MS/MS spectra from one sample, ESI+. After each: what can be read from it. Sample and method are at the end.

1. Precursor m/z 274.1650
big peaks (above 50% of base peak): 228.160 [C12H22NO3+ (loss of CH2O2)] | mid-size peaks (10-50%): 86.097 [C5H12N+],111.044 [C6H7O2+],128.071 [C6H10NO2+],196.133 [C11H18NO2+ (loss of C2H6O3)],210.113 [C11H16NO3+ (loss of C2H8O2)],232.929,238.108,256.118,274.164 [precursor] | small peaks (below 10%): 83.049,101.060 [C5H9O2+],110.060,112.076,127.063,132.102 [C6H14NO2+],136.112,140.071,143.071 [C7H11O3+],144.102 [C7H14NO2+],146.081,158.928,159.089,174.060,178.087,192.102,204.934,210.149 [C12H20NO2+ (loss of CH2O2 + H2O)],211.108,220.098,242.138 [C12H20NO4+ (loss of CH4O)],245.975,250.939
Best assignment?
Ion C13H24NO5+, likely [M+H]+ of C13H23NO5; structure open. Class: Carboxylic acids and derivatives. Observed at 282 s.

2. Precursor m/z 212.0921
big peaks (above 50% of base peak): 142.050 [C6H8NO3+ (loss of C4H6O)],194.081 [C10H12NO3+ (loss of H2O)],212.092 [precursor] | mid-size peaks (10-50%): 110.060 [C6H8NO+],127.039 [C6H7O3+ (loss of C4H7NO)],148.076 [C9H10NO+ (loss of CH2O2 + H2O)],170.081 [C8H12NO3+ (loss of C2H2O)] | small peaks (below 10%): 86.060 [C4H8NO+],88.953,98.060 [C5H8NO+],105.037,112.076,115.039 [C5H7O3+ (loss of C5H7NO)],124.039 [C6H6NO2+ (loss of C4H8O2)],136.076 [C8H10NO+ (loss of C2H4O3)],138.055 [C7H8NO2+ (loss of C3H6O2)],147.990,152.034 [C7H6NO3+ (loss of C3H8O)],152.070 [C8H10NO2+ (loss of C2H4O2)],154.086,166.086 [C9H12NO2+ (loss of CH2O2)],176.071 [C10H10NO2+ (loss of 2 H2O)]
What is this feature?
Ion C10H14NO4+, likely [M+H]+ of C10H13NO4; structure open. Observed at 303 s.

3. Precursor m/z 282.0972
big peaks (above 50% of base peak): 136.076 [C8H10NO+] | mid-size peaks (10-50%): 101.024 [C4H5O3+],119.049 [C8H7O+],132.081,147.044 [C9H7O2+],165.055 [C9H9O3+],182.082 [C9H12NO3+],192.102,200.071,218.082,236.093 [C12H14NO4+ (loss of CH2O2)],264.088,282.095 [precursor] | small peaks (below 10%): 100.040,107.049,120.081,123.044 [C7H7O2+],164.107,220.110,241.156,246.077
Annotation?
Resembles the [M+H]+ spectrum of 3-hydroxypropionyl tyrosine (O=C(CCO)NC(Cc1ccc(O)cc1)C(=O)O, m/z 254.1023); the precursor differs by +CO. So [M+H]+ of C13H15NO6. The scaffold is a hypothesis. Observed at 295 s.

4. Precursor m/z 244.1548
big peaks (above 50% of base peak): 212.128 [C11H18NO3+ (loss of CH4O)],244.154 [precursor] | mid-size peaks (10-50%): 121.065 [C8H9O+],122.069,128.071 [C6H10NO2+],138.055,156.066 [C7H10NO3+ (loss of C5H12O)],184.133 [C10H18NO2+ (loss of C2H4O2)],194.118 [C11H16NO2+ (loss of CH6O2)],198.113 [C10H16NO3+ (loss of C2H6O)] | small peaks (below 10%): 86.097,87.932,98.060 [C5H8NO+],100.076 [C5H10NO+],110.061,112.076 [C6H10NO+],114.055,126.055,138.127,148.112,154.086,156.138 [C9H18NO+ (loss of C3H4O3)],166.087,166.123 [C10H16NO+ (loss of C2H6O3)],184.097,198.076,198.149 [C11H20NO2+ (loss of CH2O2)],199.109,208.097,216.160,226.072,226.108,226.145,239.021
Identity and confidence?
The ion is C12H22NO4+. Observed at 281 s.

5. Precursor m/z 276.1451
big peaks (above 50% of base peak): 88.039 [C3H6NO2+],230.139 [C11H20NO4+ (loss of CH2O2)] | mid-size peaks (10-50%): 98.097 [C6H12N+],144.102 [C7H14NO2+],276.145 [precursor] | small peaks (below 10%): 87.044 [C4H7O2+],111.044,174.077
What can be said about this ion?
Ion C12H22NO6+, likely [M+H]+ of C12H21NO6; structure open. Class: Carboxylic acids and derivatives. Observed at 294 s.

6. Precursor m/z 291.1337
big peaks (above 50% of base peak): 291.134 [precursor] | mid-size peaks (10-50%): 130.065 [C9H8N+],205.098 [C11H13N2O2+ (loss of C4H6O2)],245.129 [C14H17N2O2+ (loss of CH2O2)] | small peaks (below 10%): 87.044 [C4H7O2+],87.068,88.076,100.076,116.071,119.061 [C7H7N2+],128.071,132.044,140.047,146.081,155.071,158.060 [C10H8NO+],160.076 [C10H10NO+],176.070 [C10H10NO2+],186.056,191.082,227.118 [C14H15N2O+ (loss of CH2O2 + H2O)],273.124 [C15H17N2O3+ (loss of H2O)],273.150
Identity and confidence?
Ion C15H19N2O4+, likely [M+H]+ of C15H18N2O4; structure open. Class: Carboxylic acids and derivatives. Observed at 300 s.

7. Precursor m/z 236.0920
big peaks (above 50% of base peak): 172.076 [C11H10NO+ (loss of CH2O2 + H2O)],218.081 [C12H12NO3+ (loss of H2O)],236.092 [precursor] | mid-size peaks (10-50%): 146.060 [C9H8NO+ (loss of C3H6O3)],148.040 [C8H6NO2+ (loss of C4H8O2)],159.065 [C7H11O4+ (loss of C5H3N)],174.055 [C10H8NO2+ (loss of C2H6O2)],190.085 [C11H12NO2+ (loss of CH2O2)],190.123,200.071 [C12H10NO2+ (loss of 2 H2O)] | small peaks (below 10%): 119.073,134.060,144.081,149.047,149.060 [C9H9O2+ (loss of C3H5NO2)],150.055 [C8H8NO2+ (loss of C4H6O2)],158.060,160.076 [C10H10NO+ (loss of C2H4O3)],162.055 [C9H8NO2+ (loss of C3H6O2)],170.060,172.111,176.071,182.060 [C12H8NO+ (loss of 3 H2O)],188.071 [C11H10NO2+ (loss of CH4O2)],189.079
What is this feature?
Ion C12H14NO4+, likely [M+H]+ of C12H13NO4; structure open. Observed at 280 s.

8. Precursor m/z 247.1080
big peaks (above 50% of base peak): 156.081 [C11H10N+ (loss of C2H5NO3)] | mid-size peaks (10-50%): 144.081 [C10H10N+],170.060 [C11H8NO+ (loss of C2H7NO2)],174.091 [C11H12NO+ (loss of C2H3NO2)],184.076 [C12H10NO+ (loss of CH5NO2)],188.071 [C11H10NO2+ (loss of C2H5NO)],229.097 [C13H13N2O2+ (loss of H2O)],230.082 [C13H12NO3+ (loss of NH3)],247.108 [precursor] | small peaks (below 10%): 129.070 [C10H9+],130.065 [C9H8N+],132.081 [C9H10N+],146.060 [C9H8NO+],152.079,160.076 [C10H10NO+ (loss of C3H5NO2)],168.081 [C12H10N+ (loss of CH5NO3)],201.103 [C12H13N2O+ (loss of CH2O2)],202.087 [C12H12NO2+ (loss of CH3NO)],212.071 [C13H10NO2+ (loss of H2O + NH3)]
Annotation?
Ion C13H15N2O3+, likely [M+H]+ of C13H14N2O3; structure open. Observed at 280 s.
Chance of each structure for C13H14N2O3 [M+H]+: O=C(O)C1Cc2c([nH]c3ccccc23)C(CO)N1: 0.43 | 2-amino-5-(1H-indol-3-yl)-4-oxopentanoic acid, NC(CC(=O)Cc1c[nH]c2ccccc12)C(=O)O: 0.04 | none of these: 0.53

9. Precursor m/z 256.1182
big peaks (above 50% of base peak): 210.113 [C11H16NO3+ (loss of CH2O2)],238.108 [C12H16NO4+ (loss of H2O)] | mid-size peaks (10-50%): 124.039 [C6H6NO2+],128.071 [C6H10NO2+],232.928,256.118 [precursor] | small peaks (below 10%): 84.960,110.060,111.044 [C6H7O2+],150.092 [C9H12NO+],158.928,168.102 [C9H14NO2+ (loss of C3H4O3)],192.102 [C11H14NO2+ (loss of CH2O2 + H2O)],204.933,220.098 [C12H14NO3+ (loss of 2 H2O)],245.975,250.938
What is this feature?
Ion C12H18NO5+, likely [M+H]+ of C12H17NO5; structure open. Class: Carboxylic acids and derivatives. Observed at 287 s.

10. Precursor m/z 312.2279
big peaks (above 50% of base peak): 312.228 [precursor] | mid-size peaks (10-50%): 141.102 [C7H13N2O+],197.165 [C11H21N2O+],225.160 [C12H21N2O2+ (loss of C4H9NO)] | small peaks (below 10%): 82.065 [C5H8N+],84.081 [C5H10N+],85.040 [C3H5N2O+],86.097 [C5H12N+],88.076,96.081,112.076 [C6H10NO+],113.107 [C6H13N2+],152.143 [C10H18N+],195.148 [C11H19N2O+],259.082,294.218 [C16H28N3O2+ (loss of H2O)]
Identity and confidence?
Ion formula probably C16H30N3O3+. Observed at 290 s.

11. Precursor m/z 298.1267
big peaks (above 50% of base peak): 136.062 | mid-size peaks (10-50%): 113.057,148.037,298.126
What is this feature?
No confident match or formula. Observed at 282 s.

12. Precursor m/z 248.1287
big peaks (above 50% of base peak): 248.128 [precursor] | mid-size peaks (10-50%): 119.073 [C8H9N+•],120.081 [C8H10N+],141.018,170.097 [C12H12N+ (loss of C2H6O3)],202.122 [C13H16NO+ (loss of CH2O2)],230.118 [C14H16NO2+ (loss of H2O)] | small peaks (below 10%): 86.097,97.028 [C5H5O2+],98.060,105.070 [C8H9+],111.044 [C6H7O2+],128.071 [C6H10NO2+],131.086 [C10H11+],144.081 [C10H10N+],144.101 [C7H14NO2+],157.085,159.029,160.042,166.034,180.969,184.112 [C13H14N+ (loss of CH2O2 + H2O)],212.107 [C14H14NO+ (loss of 2 H2O)],224.929
Annotation?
The ion is C14H18NO3+. Observed at 288 s.

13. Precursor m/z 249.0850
big peaks (above 50% of base peak): 249.085 [precursor] | mid-size peaks (10-50%): 161.069 [C7H10N2NaO+ (loss of C3H4O3)],231.113 | small peaks (below 10%): 91.055 [C7H7+],120.081 [C8H10N+],144.102 [C7H14NO2+],164.854,192.911
What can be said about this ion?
Ion C10H14N2NaO4+, likely [M+Na]+ of C10H14N2O4; structure open. Observed at 300 s.
Chance of each structure for C10H14N2O4 [M+Na]+: Porphobilinogen, NCc1[nH]cc(CCC(=O)O)c1CC(=O)O: 0.21 | none of these: 0.79

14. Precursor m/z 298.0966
big peaks (above 50% of base peak): 136.062 [C5H6N5+] | mid-size peaks (10-50%): 113.057,148.037 [C6H4N4O+•] | small peaks (below 10%): 145.032,298.096 [precursor]
Which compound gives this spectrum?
Ion C11H16N5O3S+, likely [M+H]+ of C11H15N5O3S; structure open. Observed at 281 s.

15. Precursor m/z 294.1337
big peaks (above 50% of base peak): 248.128 [C14H18NO3+ (loss of CH2O2)] | mid-size peaks (10-50%): 119.073 [C8H9N+•],120.081 [C8H10N+],170.097,212.107 [C14H14NO+ (loss of CH6O4)],230.118 [C14H16NO2+ (loss of CH2O2 + H2O)],276.123,294.133 [precursor] | small peaks (below 10%): 91.054 [C7H7+],103.054 [C8H7+],105.070 [C8H9+],111.044,127.063,128.071 [C6H10NO2+],129.055 [C6H9O3+],131.049 [C9H7O+],145.074,166.086 [C9H12NO2+],184.112 [C13H14N+],202.123 [C13H16NO+ (loss of C2H4O4)]
Annotation?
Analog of 2-[[(1R)-1-carboxy-2-phenylethyl]amino]pentanedioic acid (O=C(O)CCC(NC(Cc1ccccc1)C(=O)O)C(=O)O); mass difference -1.9793, +CH2 -O. So [M+H]+ of C15H19NO5. The formula is firmer than the structure. Observed at 281 s.

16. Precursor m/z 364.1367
big peaks (above 50% of base peak): 364.137 [precursor] | mid-size peaks (10-50%): 202.084 [C10H13NNaO2+],244.094 [C12H15NNaO3+],274.105 [C13H17NNaO4+ (loss of C3H6O3)] | small peaks (below 10%): 84.960,98.884,110.024 [C5H4NO2+],121.921,143.031 [C4H8NaO4+],156.013,164.128 [C7H18NO3+],209.833,212.069 [C11H11NNaO2+],300.096
Annotation?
Ion C16H23NNaO7+, likely [M+Na]+ of C16H23NO7; structure open. Observed at 297 s.
Chance of each structure for C16H23NO7 [M+Na]+: COc1cc(C=CCNC(C=O)C(O)C(O)C(O)CO)ccc1O: 0.30 | COC(=O)C(Cc1ccccc1)NC(C=O)C(O)C(O)C(O)CO (in silico): 0.09 | none of these: 0.61

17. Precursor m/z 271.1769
big peaks (above 50% of base peak): 271.177 [precursor] | mid-size peaks (10-50%): 112.087 [C5H10N3+],228.171 [C11H22N3O2+ (loss of HNCO)] | small peaks (below 10%): 84.081 [C5H10N+],86.097 [C5H12N+],97.076 [C5H9N2+],105.070 [C8H9+],112.076 [C6H10NO+],115.086 [C5H11N2O+],140.082 [C6H10N3O+],158.093 [C6H12N3O2+],181.047,182.166 [C10H20N3+ (loss of C2H3NO3)],208.145 [C11H18N3O+ (loss of CH5NO2)],225.172 [C11H21N4O+ (loss of CH2O2)],253.155,254.150 [C12H20N3O3+ (loss of NH3)]
What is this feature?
Ion C12H23N4O3+, likely [M+H]+ of C12H22N4O3; structure open. Class: Carboxylic acids and derivatives. Observed at 284 s.

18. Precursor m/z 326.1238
big peaks (above 50% of base peak): 132.081 [C9H10N+],280.118 [C14H18NO5+ (loss of CH2O2)] | mid-size peaks (10-50%): 178.086 [C10H12NO2+],326.122 [precursor] | small peaks (below 10%): 103.039,105.070 [C8H9+],130.065,131.034 [C5H7O4+],194.079,280.089,308.114,308.149
Annotation?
Ion C15H20NO7+, likely [M+H]+ of C15H19NO7; structure open. Observed at 291 s.

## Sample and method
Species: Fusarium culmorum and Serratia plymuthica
Instrument: Q-Exactive
Preparation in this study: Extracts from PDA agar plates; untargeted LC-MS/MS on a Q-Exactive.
Medium: PDA agar
Treatment: co-culture interaction zone
Study: Fusarium - Serratia Interaction
Keywords: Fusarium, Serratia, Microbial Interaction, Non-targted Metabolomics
